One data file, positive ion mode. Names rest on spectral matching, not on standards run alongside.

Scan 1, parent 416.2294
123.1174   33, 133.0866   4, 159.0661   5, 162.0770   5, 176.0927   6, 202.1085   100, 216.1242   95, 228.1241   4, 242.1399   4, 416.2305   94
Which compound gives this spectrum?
C20H34NO8+; most likely C20H33NO8 as [M+H]+. No structure assigned. Eluted at 144 s.
Possible structures for C20H33NO8 [M+H]+ (probability): 17% COC(=O)CCC(=O)OCCN1C(C)(C)CC(OC(=O)CCC(=O)O)CC1(C)C (in silico) | 83% none of these
Peaks: 416.2305: C20H34NO8+ precursor | 228.1241: C11H18NO4+ | 216.1242: C10H18NO4+ | 202.1085: C9H16NO4+ | 176.0927: C7H14NO4+ | 162.0770: C6H12NO4+ | 159.0661: C7H11O4+ | 133.0866: C6H13O3+ | 123.1174: C9H15+

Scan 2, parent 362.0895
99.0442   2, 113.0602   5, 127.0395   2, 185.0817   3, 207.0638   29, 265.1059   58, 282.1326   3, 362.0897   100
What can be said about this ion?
Neutral formula C12H21NO8S ([M+Na]+); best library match topiramate, SMILES O=S(N)(=O)OCC12OCC3OC(C)(C)OC3C1OC(C)(C)O2. A positional isomer or stereoisomer could give the same spectrum. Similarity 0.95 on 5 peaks. Eluted at 172 s.
Peaks: 362.0897: C12H21NNaO8S+ precursor | 282.1326: C12H21NNaO5+ loss of SO3 | 265.1059: C12H18NaO5+ loss of H3NO3S | 207.0638: C9H12NaO4+ | 185.0817: C9H13O4+ | 113.0602: C6H9O2+

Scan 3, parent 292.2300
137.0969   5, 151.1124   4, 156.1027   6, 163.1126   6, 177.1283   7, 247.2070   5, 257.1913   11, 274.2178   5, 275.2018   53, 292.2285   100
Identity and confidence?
Composition C18H30NO2+; not identified further. Eluted at 206 s.
Peaks: 292.2285: C18H30NO2+ precursor | 275.2018: C18H27O2+ loss of NH3 | 274.2178: C18H28NO+ loss of H2O | 257.1913: C18H25O+ loss of H2O + NH3 | 247.2070: C17H27O+ loss of CH3NO | 177.1283: C12H17O+ | 163.1126: C11H15O+ | 156.1027: C8H14NO2+ | 151.1124: C10H15O+ | 137.0969: C9H13O+

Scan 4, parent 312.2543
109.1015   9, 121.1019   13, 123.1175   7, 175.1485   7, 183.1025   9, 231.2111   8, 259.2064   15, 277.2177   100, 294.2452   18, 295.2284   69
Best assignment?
Composition C18H34NO3+; not identified further. Eluted at 209 s.
Peaks: 295.2284: C18H31O3+ loss of NH3 | 294.2452: C18H32NO2+ loss of H2O | 277.2177: C18H29O2+ loss of H2O + NH3 | 259.2064: C18H27O+ loss of 2 H2O + NH3 | 231.2111: C17H27+ loss of CH7NO3 | 183.1025: C10H15O3+ | 123.1175: C9H15+ | 121.1019: C9H13+ | 109.1015: C8H13+

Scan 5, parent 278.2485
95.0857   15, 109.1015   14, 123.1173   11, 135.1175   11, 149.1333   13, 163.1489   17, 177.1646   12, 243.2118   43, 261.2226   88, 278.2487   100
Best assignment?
Composition C18H32NO+; not identified further. Eluted at 212 s.
Peaks: 278.2487: C18H32NO+ precursor | 261.2226: C18H29O+ loss of NH3 | 243.2118: C18H27+ loss of H2O + NH3 | 177.1646: C13H21+ | 163.1489: C12H19+ | 149.1333: C11H17+ | 135.1175: C10H15+ | 123.1173: C9H15+ | 109.1015: C8H13+ | 95.0857: C7H11+

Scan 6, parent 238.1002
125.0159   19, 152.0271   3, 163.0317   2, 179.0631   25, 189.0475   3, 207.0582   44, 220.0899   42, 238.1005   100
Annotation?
C13H16ClNO, seen as [M+H]+. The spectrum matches Ketamine, CNC1(c2ccccc2Cl)CCCCC1=O (MSI level 2). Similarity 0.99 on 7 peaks. Eluted at 219 s.
Peaks: 238.1005: C13H17ClNO+ precursor | 220.0899: C13H15ClN+ loss of H2O | 207.0582: C12H12ClO+ loss of CH5N | 189.0475: C12H10Cl+ loss of CH7NO | 179.0631: C11H12Cl+ loss of C2H5NO | 163.0317: C10H8Cl+ loss of C3H9NO | 152.0271: C8H7ClN+ loss of C5H10O | 125.0159: C7H6Cl+ chlorobenzyl

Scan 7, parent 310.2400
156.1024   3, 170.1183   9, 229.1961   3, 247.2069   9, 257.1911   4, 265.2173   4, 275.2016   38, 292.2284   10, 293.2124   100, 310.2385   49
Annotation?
Composition C18H32NO3+; not identified further. Eluted at 232 s.
Possible structures for C18H28O3 [M+NH4]+ (probability): 11% FA 18:4+1O, CCC=CCC1C(=O)C=CC1CCCCCCCC(=O)O | 89% none of these
Peaks: 310.2385: C18H32NO3+ precursor | 293.2124: C18H29O3+ loss of NH3 | 292.2284: C18H30NO2+ loss of H2O | 275.2016: C18H27O2+ loss of H2O + NH3 | 257.1911: C18H25O+ loss of 2 H2O + NH3 | 247.2069: C17H27O+ loss of CH5NO2 | 170.1183: C9H16NO2+

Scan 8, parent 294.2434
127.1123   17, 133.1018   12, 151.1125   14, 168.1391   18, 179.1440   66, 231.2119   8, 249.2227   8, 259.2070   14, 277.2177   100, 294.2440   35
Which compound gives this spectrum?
Composition C18H32NO2+; not identified further. Eluted at 238 s.
Peaks: 294.2440: C18H32NO2+ precursor | 277.2177: C18H29O2+ loss of NH3 | 259.2070: C18H27O+ loss of H2O + NH3 | 249.2227: C17H29O+ loss of CH3NO | 231.2119: C17H27+ loss of CH5NO2 | 179.1440: C12H19O+ | 168.1391: C10H18NO+ | 151.1125: C10H15O+ | 133.1018: C10H13+ | 127.1123: C8H15O+

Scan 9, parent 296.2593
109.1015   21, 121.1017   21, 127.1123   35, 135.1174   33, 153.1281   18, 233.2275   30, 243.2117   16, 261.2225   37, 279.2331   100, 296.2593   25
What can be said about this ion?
Composition C18H34NO2+; not identified further. Eluted at 250 s.
Peaks: 296.2593: C18H34NO2+ precursor | 279.2331: C18H31O2+ loss of NH3 | 261.2225: C18H29O+ loss of H2O + NH3 | 243.2117: C18H27+ loss of 2 H2O + NH3 | 233.2275: C17H29+ loss of CH5NO2 | 153.1281: C10H17O+ | 135.1174: C10H15+ | 127.1123: C8H15O+ | 121.1017: C9H13+ | 109.1015: C8H13+

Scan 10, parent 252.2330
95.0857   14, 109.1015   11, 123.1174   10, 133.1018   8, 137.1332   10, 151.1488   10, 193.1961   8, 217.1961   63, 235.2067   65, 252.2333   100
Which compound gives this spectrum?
Composition C16H30NO+; not identified further. Eluted at 286 s.
Peaks: 252.2333: C16H30NO+ precursor | 235.2067: C16H27O+ loss of NH3 | 217.1961: C16H25+ loss of H2O + NH3 | 193.1961: C14H25+ loss of C2H5NO | 151.1488: C11H19+ | 137.1332: C10H17+ | 133.1018: C10H13+ | 123.1174: C9H15+ | 109.1015: C8H13+ | 95.0857: C7H11+

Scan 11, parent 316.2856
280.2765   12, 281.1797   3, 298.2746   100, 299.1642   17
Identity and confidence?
Composition C18H38NO3+; not identified further. Eluted at 296 s.
Peaks: 298.2746: C18H36NO2+ loss of H2O

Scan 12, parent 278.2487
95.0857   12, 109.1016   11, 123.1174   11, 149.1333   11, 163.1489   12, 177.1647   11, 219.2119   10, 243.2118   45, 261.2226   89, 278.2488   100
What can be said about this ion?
Composition C18H32NO+; not identified further. Eluted at 296 s.
Peaks: 278.2488: C18H32NO+ precursor | 261.2226: C18H29O+ loss of NH3 | 243.2118: C18H27+ loss of H2O + NH3 | 219.2119: C16H27+ loss of C2H5NO | 177.1647: C13H21+ | 163.1489: C12H19+ | 149.1333: C11H17+ | 123.1174: C9H15+ | 109.1016: C8H13+ | 95.0857: C7H11+

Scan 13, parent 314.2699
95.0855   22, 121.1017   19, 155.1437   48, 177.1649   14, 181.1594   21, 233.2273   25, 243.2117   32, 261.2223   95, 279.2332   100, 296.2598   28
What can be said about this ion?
Composition C18H36NO3+; not identified further. Eluted at 299 s.
Peaks: 296.2598: C18H34NO2+ loss of H2O | 279.2332: C18H31O2+ loss of H2O + NH3 | 261.2223: C18H29O+ loss of 2 H2O + NH3 | 243.2117: C18H27+ loss of H9NO3 | 233.2273: C17H29+ loss of CH7NO3 | 181.1594: C12H21O+ | 155.1437: C10H19O+ | 121.1017: C9H13+ | 95.0855: C7H11+

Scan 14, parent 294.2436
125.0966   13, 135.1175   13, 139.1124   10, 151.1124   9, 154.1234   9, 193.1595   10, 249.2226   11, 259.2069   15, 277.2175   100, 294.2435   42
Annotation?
Composition C18H32NO2+; not identified further. Eluted at 312 s.
Peaks: 294.2435: C18H32NO2+ precursor | 277.2175: C18H29O2+ loss of NH3 | 259.2069: C18H27O+ loss of H2O + NH3 | 249.2226: C17H29O+ loss of CH3NO | 193.1595: C13H21O+ | 154.1234: C9H16NO+ | 151.1124: C10H15O+ | 139.1124: C9H15O+ | 135.1175: C10H15+ | 125.0966: C8H13O+

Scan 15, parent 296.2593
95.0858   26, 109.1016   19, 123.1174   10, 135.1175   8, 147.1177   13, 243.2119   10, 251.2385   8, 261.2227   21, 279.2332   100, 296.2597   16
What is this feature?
Composition C18H34NO2+; not identified further. Eluted at 320 s.
Peaks: 296.2597: C18H34NO2+ precursor | 279.2332: C18H31O2+ loss of NH3 | 261.2227: C18H29O+ loss of H2O + NH3 | 251.2385: C17H31O+ loss of CH3NO | 243.2119: C18H27+ loss of 2 H2O + NH3 | 147.1177: C11H15+ | 135.1175: C10H15+ | 123.1174: C9H15+ | 109.1016: C8H13+ | 95.0858: C7H11+

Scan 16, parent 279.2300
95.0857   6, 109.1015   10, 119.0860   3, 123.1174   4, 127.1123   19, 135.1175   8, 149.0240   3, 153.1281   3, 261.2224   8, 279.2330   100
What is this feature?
Composition C18H31O2+; not identified further. Eluted at 341 s.
Peaks: 279.2330: C18H31O2+ precursor | 261.2224: C18H29O+ loss of H2O | 153.1281: C10H17O+ | 135.1175: C10H15+ | 127.1123: C8H15O+ | 123.1174: C9H15+ | 119.0860: C9H11+ | 109.1015: C8H13+ | 95.0857: C7H11+

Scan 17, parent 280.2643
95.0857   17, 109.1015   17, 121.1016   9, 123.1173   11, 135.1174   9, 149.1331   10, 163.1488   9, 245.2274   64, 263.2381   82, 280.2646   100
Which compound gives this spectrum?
Composition C18H34NO+; not identified further. Eluted at 371 s.
Peaks: 280.2646: C18H34NO+ precursor | 263.2381: C18H31O+ loss of NH3 | 245.2274: C18H29+ loss of H2O + NH3 | 163.1488: C12H19+ | 149.1331: C11H17+ | 135.1174: C10H15+ | 123.1173: C9H15+ | 121.1016: C9H13+ | 109.1015: C8H13+ | 95.0857: C7H11+

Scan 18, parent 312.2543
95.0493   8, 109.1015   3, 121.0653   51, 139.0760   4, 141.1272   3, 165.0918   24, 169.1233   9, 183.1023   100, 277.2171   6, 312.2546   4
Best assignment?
Composition C18H34NO3+; not identified further. Eluted at 381 s.
Peaks: 312.2546: C18H34NO3+ precursor | 277.2171: C18H29O2+ loss of H2O + NH3 | 183.1023: C10H15O3+ | 169.1233: C10H17O2+ | 165.0918: C10H13O2+ | 121.0653: C8H9O+ | 95.0493: C6H7O+

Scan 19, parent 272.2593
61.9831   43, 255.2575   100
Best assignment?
Composition C16H34NO2+; not identified further. Eluted at 434 s.

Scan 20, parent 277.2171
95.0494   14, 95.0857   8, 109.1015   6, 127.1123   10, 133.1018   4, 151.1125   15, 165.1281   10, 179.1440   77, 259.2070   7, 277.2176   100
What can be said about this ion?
Composition C18H29O2+; not identified further. Eluted at 443 s.
Peaks: 277.2176: C18H29O2+ precursor | 259.2070: C18H27O+ loss of H2O | 179.1440: C12H19O+ loss of C6H10O | 165.1281: C11H17O+ | 151.1125: C10H15O+ | 133.1018: C10H13+ | 127.1123: C8H15O+ | 109.1015: C8H13+ | 95.0857: C7H11+ | 95.0494: C6H7O+

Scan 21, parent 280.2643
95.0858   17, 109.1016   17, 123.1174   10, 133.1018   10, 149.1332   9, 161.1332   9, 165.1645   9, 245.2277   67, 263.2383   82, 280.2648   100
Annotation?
Composition C18H34NO+; not identified further. Eluted at 443 s.
Peaks: 280.2648: C18H34NO+ precursor | 263.2383: C18H31O+ loss of NH3 | 245.2277: C18H29+ loss of H2O + NH3 | 165.1645: C12H21+ | 149.1332: C11H17+ | 133.1018: C10H13+ | 123.1174: C9H15+ | 109.1016: C8H13+ | 95.0858: C7H11+

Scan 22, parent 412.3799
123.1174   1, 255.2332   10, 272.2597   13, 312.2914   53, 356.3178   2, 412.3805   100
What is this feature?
C25H50NO3+; most likely C25H49NO3 as [M+H]+. No structure assigned. Eluted at 764 s.
Possible structures for C25H49NO3 [M+H]+ (probability): 18% CCCCCCCCCCCCCC(=O)OCCN1C(C)(C)CC(O)CC1(C)C (in silico) | 82% none of these
Peaks: 412.3805: C25H50NO3+ precursor | 356.3178: C21H42NO3+ loss of C4H8 | 312.2914: C19H38NO2+ | 272.2597: C16H34NO2+ | 255.2332: C16H31O2+

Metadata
Acquired on: LTQ Velos ETD
Study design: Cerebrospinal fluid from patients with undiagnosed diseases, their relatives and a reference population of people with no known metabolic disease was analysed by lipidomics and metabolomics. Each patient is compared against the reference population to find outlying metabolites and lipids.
Method: LC-MS/MS lipidomics, positive mode
Run type: pooled QC
Project: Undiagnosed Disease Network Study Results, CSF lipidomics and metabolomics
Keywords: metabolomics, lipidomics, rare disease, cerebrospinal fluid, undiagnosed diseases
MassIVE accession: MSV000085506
